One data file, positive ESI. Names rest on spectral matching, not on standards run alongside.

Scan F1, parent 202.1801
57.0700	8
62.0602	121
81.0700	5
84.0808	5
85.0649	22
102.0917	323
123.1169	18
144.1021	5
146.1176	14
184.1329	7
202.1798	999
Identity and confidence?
[M+H]+ of 4-Hydroxy-1-(2-hydroxyethyl)-2,2,6,6-tetramethylpiperidine (C11H23NO2); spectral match. CC1(C)CC(O)CC(C)(C)N1CCO. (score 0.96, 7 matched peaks). Retention time: 65 s.
Peak assignments: m/z 62.0602 C2H8NO+ (loss of C9H16O); m/z 81.0700 C6H9+ (loss of C5H15NO2); m/z 84.0808 C5H10N+ tetrahydropyridinium (piperidine type); m/z 85.0649 C5H9O+ (loss of C6H15NO); m/z 102.0917 C5H12NO+ (loss of C6H12O); m/z 123.1169 C9H15+ (loss of C2H9NO2); m/z 146.1176 C7H16NO2+ (loss of C4H8); m/z 202.1798 precursor

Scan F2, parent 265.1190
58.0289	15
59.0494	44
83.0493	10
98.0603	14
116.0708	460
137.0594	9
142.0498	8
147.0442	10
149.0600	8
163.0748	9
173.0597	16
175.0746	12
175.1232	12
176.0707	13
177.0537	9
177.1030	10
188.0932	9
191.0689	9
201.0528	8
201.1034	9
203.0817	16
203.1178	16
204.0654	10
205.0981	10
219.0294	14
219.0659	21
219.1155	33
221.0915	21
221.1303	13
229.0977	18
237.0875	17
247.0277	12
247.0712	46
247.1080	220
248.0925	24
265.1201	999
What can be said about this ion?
The ion is C13H17N2O4+. Estimated probability 0.99. Retention time: 140 s.
Peak assignments: m/z 59.0494 C3H7O+; m/z 116.0708 C5H10NO2+ (loss of C8H7NO2); m/z 219.0659 C12H11O4+ (loss of CH6N2); m/z 221.0915 C11H13N2O3+ (loss of C2H4O); m/z 247.1080 C13H15N2O3+ (loss of H2O); m/z 248.0925 C13H14NO4+ (loss of NH3); m/z 265.1201 precursor

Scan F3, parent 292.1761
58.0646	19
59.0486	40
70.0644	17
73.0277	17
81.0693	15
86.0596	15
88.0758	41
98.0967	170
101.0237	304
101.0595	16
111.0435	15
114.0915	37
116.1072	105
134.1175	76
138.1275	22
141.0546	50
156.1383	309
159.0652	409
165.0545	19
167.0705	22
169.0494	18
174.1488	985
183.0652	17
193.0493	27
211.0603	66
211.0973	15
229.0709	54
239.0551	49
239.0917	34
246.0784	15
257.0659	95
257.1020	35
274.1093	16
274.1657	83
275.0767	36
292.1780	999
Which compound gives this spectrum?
Unassigned. Retention time: 142 s.

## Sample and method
Species named by the depositors: Cyanobacteria
Acquired on: Q Exactive
Study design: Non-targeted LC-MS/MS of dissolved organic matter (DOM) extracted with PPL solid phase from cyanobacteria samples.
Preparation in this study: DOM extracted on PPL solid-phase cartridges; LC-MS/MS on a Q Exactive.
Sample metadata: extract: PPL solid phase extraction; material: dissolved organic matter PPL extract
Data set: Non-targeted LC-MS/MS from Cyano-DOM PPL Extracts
